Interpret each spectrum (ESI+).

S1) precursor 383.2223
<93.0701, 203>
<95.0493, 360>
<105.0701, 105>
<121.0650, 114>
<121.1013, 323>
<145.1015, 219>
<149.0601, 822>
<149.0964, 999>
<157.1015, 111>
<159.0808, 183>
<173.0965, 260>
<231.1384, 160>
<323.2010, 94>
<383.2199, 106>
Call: Ion formula C24H31O4+; adduct and structure open. Estimated probability 0.94. RT = 10.9 min.
Peaks:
383.2199 C24H31O4+ precursor
323.2010 C22H27O2+ (C2H4O2 lost)
231.1384 C15H19O2+
173.0965 C12H13O+
159.0808 C11H11O+
157.1015 C12H13+
149.0964 C10H13O+
149.0601 C9H9O2+
145.1015 C11H13+
121.1013 C9H13+
121.0650 C8H9O+
105.0701 C8H9+
95.0493 C6H7O+
93.0701 C7H9+

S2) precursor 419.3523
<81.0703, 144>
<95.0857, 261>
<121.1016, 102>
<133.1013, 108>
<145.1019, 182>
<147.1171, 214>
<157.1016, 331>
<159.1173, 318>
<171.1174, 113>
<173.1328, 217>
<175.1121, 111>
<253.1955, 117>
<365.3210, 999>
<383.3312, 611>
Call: Likely formula C27H46O3 ([M+H]+, ion C27H47O3+). Likely class: Steroids and steroid derivatives. Estimated probability 0.96. RT = 11.7 min.
Peaks:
383.3312 C27H43O+ (2 H2O lost)
365.3210 C27H41+ (3 H2O lost)
175.1121 C12H15O+
173.1328 C13H17+
171.1174 C13H15+
159.1173 C12H15+
157.1016 C12H13+
147.1171 C11H15+
145.1019 C11H13+
133.1013 C10H13+
121.1016 C9H13+
95.0857 C7H11+
81.0703 C6H9+

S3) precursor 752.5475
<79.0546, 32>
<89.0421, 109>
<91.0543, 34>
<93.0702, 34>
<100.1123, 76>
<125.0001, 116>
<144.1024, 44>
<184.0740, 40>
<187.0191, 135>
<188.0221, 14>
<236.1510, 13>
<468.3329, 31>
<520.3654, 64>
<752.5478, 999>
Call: Lipid: DGTS 36:8 (C46H73NO7, [M+H]+). RT = 11.6 min.
Peaks:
752.5478 C46H74NO7+ precursor
520.3654 C30H50NO6+
468.3329 C26H46NO6+
144.1024 C7H14NO2+
100.1123 C6H14N+
93.0702 C7H9+
91.0543 C7H7+
79.0546 C6H7+

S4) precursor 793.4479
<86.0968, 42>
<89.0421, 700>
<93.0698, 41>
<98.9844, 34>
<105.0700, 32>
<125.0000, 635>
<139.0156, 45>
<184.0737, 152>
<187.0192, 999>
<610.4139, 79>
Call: No annotation. RT = 11.0 min

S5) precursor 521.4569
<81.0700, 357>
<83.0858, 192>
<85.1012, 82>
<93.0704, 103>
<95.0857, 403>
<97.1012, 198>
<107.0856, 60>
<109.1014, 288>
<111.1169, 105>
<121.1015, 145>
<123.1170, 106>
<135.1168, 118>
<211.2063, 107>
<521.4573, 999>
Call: Ion formula C33H61O4+; adduct and structure open. Likely class: Glycerolipids. Estimated probability 1.00. RT = 11.4 min.
Peaks:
521.4573 C33H61O4+ precursor
211.2063 C14H27O+
135.1168 C10H15+
123.1170 C9H15+
121.1015 C9H13+
111.1169 C8H15+
109.1014 C8H13+
107.0856 C8H11+
97.1012 C7H13+
95.0857 C7H11+
93.0704 C7H9+
85.1012 C6H13+
83.0858 C6H11+
81.0700 C6H9+

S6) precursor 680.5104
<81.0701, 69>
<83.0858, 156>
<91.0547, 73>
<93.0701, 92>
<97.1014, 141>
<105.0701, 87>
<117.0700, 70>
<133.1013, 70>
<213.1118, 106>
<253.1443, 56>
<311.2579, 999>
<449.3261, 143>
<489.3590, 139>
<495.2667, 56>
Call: Likely formula C39H66O8 ([M+NH4]+, ion C39H70NO8+). Estimated probability 0.97. RT = 11.5 min.
Peaks:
489.3590 C30H49O5+
449.3261 C27H45O5+
311.2579 C19H35O3+
253.1443 C14H21O4+
213.1118 C11H17O4+
133.1013 C10H13+
117.0700 C9H9+
105.0701 C8H9+
97.1014 C7H13+
93.0701 C7H9+
91.0547 C7H7+
83.0858 C6H11+
81.0701 C6H9+

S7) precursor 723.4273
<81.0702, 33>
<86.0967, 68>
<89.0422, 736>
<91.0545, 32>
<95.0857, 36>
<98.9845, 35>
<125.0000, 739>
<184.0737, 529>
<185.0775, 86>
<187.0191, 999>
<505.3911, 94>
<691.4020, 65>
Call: No annotation. RT = 11.0 min

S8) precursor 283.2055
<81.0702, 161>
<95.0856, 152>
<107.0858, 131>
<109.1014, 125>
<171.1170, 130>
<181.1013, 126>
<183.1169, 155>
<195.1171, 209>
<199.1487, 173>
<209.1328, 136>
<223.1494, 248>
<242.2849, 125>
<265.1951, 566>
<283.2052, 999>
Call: Ion formula C20H27O+; adduct and structure open. Estimated probability 1.00. RT = 10.7 min.
Peaks:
283.2052 C20H27O+ precursor
265.1951 C20H25+ (H2O lost)
223.1494 C17H19+ (C3H8O lost)
209.1328 C16H17+ (C4H10O lost)
199.1487 C15H19+ (C5H8O lost)
195.1171 C15H15+ (C5H12O lost)
183.1169 C14H15+
181.1013 C14H13+
171.1170 C13H15+
109.1014 C8H13+
107.0858 C8H11+
95.0856 C7H11+
81.0702 C6H9+

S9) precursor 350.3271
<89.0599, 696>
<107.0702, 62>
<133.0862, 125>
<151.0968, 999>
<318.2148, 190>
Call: Likely formula C19H40O4 ([M+NH4]+, ion C19H44NO4+). Likely class: Organooxygen compounds. Estimated probability 0.93. RT = 11.1 min.
Peaks:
151.0968 C6H15O4+
107.0702 C4H11O3+
Candidates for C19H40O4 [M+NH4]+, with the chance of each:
2-[2-(2-tridecoxyethoxy)ethoxy]ethanol, CCCCCCCCCCCCCOCCOCCOCCO, p=50%
2-[2-(2-tridecan-2-yloxyethoxy)ethoxy]ethanol, CCCCCCCCCCCC(C)OCCOCCOCCO, p=9%
not listed, p=41%

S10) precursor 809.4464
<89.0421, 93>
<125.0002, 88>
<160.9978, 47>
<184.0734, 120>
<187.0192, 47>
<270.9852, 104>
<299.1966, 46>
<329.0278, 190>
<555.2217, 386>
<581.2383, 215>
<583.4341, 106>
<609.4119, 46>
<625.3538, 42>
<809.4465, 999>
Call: Unknown. RT = 11.9 min

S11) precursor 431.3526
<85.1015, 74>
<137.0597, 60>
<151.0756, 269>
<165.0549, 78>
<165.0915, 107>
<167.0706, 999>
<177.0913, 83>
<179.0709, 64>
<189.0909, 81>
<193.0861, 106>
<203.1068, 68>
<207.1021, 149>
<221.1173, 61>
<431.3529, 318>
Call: Ion formula C28H47O3+; adduct and structure open. Likely class: Prenol lipids. Estimated probability 0.99. RT = 11.4 min.
Peaks:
431.3529 C28H47O3+ precursor
221.1173 C13H17O3+
207.1021 C12H15O3+
203.1068 C13H15O2+
193.0861 C11H13O3+
189.0909 C12H13O2+
179.0709 C10H11O3+
177.0913 C11H13O2+
167.0706 C9H11O3+
165.0915 C10H13O2+
165.0549 C9H9O3+
151.0756 C9H11O2+
137.0597 C8H9O2+
85.1015 C6H13+

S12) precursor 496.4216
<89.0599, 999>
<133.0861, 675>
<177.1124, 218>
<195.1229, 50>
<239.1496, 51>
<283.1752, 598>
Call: Likely formula C26H54O7 ([M+NH4]+, ion C26H58NO7+). Likely class: Organooxygen compounds. Estimated probability 0.92. RT = 11.3 min.
Peaks:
283.1752 C12H27O7+
239.1496 C10H23O6+
195.1229 C8H19O5+
Candidates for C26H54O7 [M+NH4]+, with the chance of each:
3,6,9,12,15,18-Hexaoxadotriacontan-1-ol, CCCCCCCCCCCCCCOCCOCCOCCOCCOCCOCCO, p=30%
CCCCCCCCCCCCC(C)OCCOCCOCCOCCOCCOCCO (in silico), p=7%
not listed, p=63%

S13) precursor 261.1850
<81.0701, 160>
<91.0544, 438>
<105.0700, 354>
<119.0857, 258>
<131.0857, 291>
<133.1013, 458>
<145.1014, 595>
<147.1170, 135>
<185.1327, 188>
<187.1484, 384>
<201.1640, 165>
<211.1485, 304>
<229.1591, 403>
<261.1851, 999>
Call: Ion formula C17H25O2+; adduct and structure open. Estimated probability 1.00. RT = 10.7 min.
Peaks:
261.1851 C17H25O2+ precursor
229.1591 C16H21O+ (CH4O lost)
211.1485 C16H19+ (CH6O2 lost)
201.1640 C15H21+ (C2H4O2 lost)
187.1484 C14H19+ (C3H6O2 lost)
185.1327 C14H17+ (C3H8O2 lost)
147.1170 C11H15+
145.1014 C11H13+
133.1013 C10H13+
131.0857 C10H11+
119.0857 C9H11+
105.0700 C8H9+
91.0544 C7H7+
81.0701 C6H9+

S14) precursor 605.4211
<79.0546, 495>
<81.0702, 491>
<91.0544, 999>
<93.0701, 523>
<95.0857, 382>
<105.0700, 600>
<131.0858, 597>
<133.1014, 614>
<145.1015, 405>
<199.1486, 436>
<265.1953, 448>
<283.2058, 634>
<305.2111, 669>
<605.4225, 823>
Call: Formula only (level 4): ion C39H57O5+; adduct uncertain. RT = 11.0 min.
Peaks:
605.4225 C39H57O5+ precursor
305.2111 C19H29O3+
283.2058 C20H27O+
265.1953 C20H25+
199.1486 C15H19+
145.1015 C11H13+
133.1014 C10H13+
131.0858 C10H11+
105.0700 C8H9+
95.0857 C7H11+
93.0701 C7H9+
91.0544 C7H7+
81.0702 C6H9+
79.0546 C6H7+

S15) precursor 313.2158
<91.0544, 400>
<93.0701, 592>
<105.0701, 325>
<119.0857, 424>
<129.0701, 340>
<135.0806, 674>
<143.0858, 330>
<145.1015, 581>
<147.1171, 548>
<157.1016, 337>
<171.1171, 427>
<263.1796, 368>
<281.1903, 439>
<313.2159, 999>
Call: Ion formula C21H29O2+; adduct and structure open. Estimated probability 1.00. RT = 11.0 min.
Peaks:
313.2159 C21H29O2+ precursor
281.1903 C20H25O+ (CH4O lost)
263.1796 C20H23+ (CH6O2 lost)
171.1171 C13H15+
157.1016 C12H13+
147.1171 C11H15+
145.1015 C11H13+
143.0858 C11H11+
135.0806 C9H11O+
129.0701 C10H9+
119.0857 C9H11+
105.0701 C8H9+
93.0701 C7H9+
91.0544 C7H7+

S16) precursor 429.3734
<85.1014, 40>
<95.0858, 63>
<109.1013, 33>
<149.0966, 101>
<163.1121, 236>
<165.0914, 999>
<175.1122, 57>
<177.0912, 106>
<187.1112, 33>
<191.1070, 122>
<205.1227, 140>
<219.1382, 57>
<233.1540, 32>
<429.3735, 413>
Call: Ion formula C29H49O2+; adduct and structure open. Likely class: Prenol lipids. Estimated probability 0.99. RT = 11.2 min.
Peaks:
429.3735 C29H49O2+ precursor
219.1382 C14H19O2+
205.1227 C13H17O2+
191.1070 C12H15O2+
177.0912 C11H13O2+
175.1122 C12H15O+
165.0914 C10H13O2+
163.1121 C11H15O+
149.0966 C10H13O+
95.0858 C7H11+

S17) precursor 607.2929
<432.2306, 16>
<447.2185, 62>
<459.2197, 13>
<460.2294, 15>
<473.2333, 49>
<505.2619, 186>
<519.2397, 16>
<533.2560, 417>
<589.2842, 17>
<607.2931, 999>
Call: Likely formula C36H38N4O5 ([M+H]+, ion C36H39N4O5+). Likely class: Tetrapyrroles and derivatives. Estimated probability 0.98. RT = 11.4 min.
Peaks:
607.2931 C36H39N4O5+ precursor
589.2842 C36H37N4O4+ (H2O lost)
533.2560 C33H33N4O3+ (C3H6O2 lost)
Candidates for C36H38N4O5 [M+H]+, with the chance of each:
C=Cc1c(C)c2cc3[nH]c(c(C)c3C=C)c(=O)c3nc(cc4[nH]c(cc1[nH]2)c(C)c4CCC(=O)OC)C(CCC(=O)OC)=C3C, p=7%
C=Cc1c(C)c2cc3nc(cc4[nH]c(cc5nc(cc1[nH]2)C1(C)OC51C=C)c(C)c4CCC(=O)OC)C(CCC(=O)OC)=C3C, p=6%
C=Cc1c(C)c2cc3nc(cc4[nH]c(cc5nc(cc1[nH]2)C(C)=C5CC)c(C)c4C(=O)CC(=O)OC)C(CCC(=O)OC)=C3C (in silico), p=3%
not listed, p=84%

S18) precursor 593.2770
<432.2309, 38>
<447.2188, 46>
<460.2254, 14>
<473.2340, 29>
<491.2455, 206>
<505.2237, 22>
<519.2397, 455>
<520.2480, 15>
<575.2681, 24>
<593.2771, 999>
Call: Likely formula C35H36N4O5 ([M+H]+, ion C35H37N4O5+). Likely class: Tetrapyrroles and derivatives. Estimated probability 0.98. RT = 11.1 min.
Peaks:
593.2771 C35H37N4O5+ precursor
575.2681 C35H35N4O4+ (H2O lost)
519.2397 C32H31N4O3+ (C3H6O2 lost)
505.2237 C31H29N4O3+ (C4H8O2 lost)
491.2455 C31H31N4O2+
447.2188 C29H27N4O+
Candidates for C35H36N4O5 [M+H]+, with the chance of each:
C=CC1=C(C)c2cc3[nH]c(cc4nc(cc5[nH]c(cc1n2)c(C)c5C=C)C(C)=C4C(O)CC(=O)OC)c(CCC(=O)O)c3C, p=30%
C=CC1=C(C)c2cc3[nH]c(cc4nc(cc5[nH]c(cc1n2)c(C)c5C=C)C(C)(O)C41CCC(=O)O1)c(CCC(=O)OC)c3C, p=26%
not listed, p=44%

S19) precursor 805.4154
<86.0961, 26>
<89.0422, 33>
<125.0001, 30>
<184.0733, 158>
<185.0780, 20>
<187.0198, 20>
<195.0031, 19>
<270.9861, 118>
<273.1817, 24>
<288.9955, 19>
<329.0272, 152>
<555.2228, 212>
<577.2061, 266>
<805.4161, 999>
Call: Unassigned. RT = 11.9 min

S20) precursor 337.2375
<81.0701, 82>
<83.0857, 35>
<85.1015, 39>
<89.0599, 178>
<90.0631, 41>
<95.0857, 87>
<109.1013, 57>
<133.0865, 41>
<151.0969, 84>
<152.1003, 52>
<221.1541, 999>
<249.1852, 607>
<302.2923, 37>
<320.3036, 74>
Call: Likely formula C20H32O4 ([M+H]+, ion C20H33O4+). Estimated probability 0.94. RT = 10.9 min.
Peaks:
249.1852 C16H25O2+ (C4H8O2 lost)
221.1541 C14H21O2+
151.0969 C6H15O4+
109.1013 C8H13+
95.0857 C7H11+
81.0701 C6H9+

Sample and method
Sample origin: Pseudo-nitzschia delicatissima
Acquired on: Q-Exactive
This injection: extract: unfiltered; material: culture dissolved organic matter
Project: Pseudonitzschia Metabolomes
Accession: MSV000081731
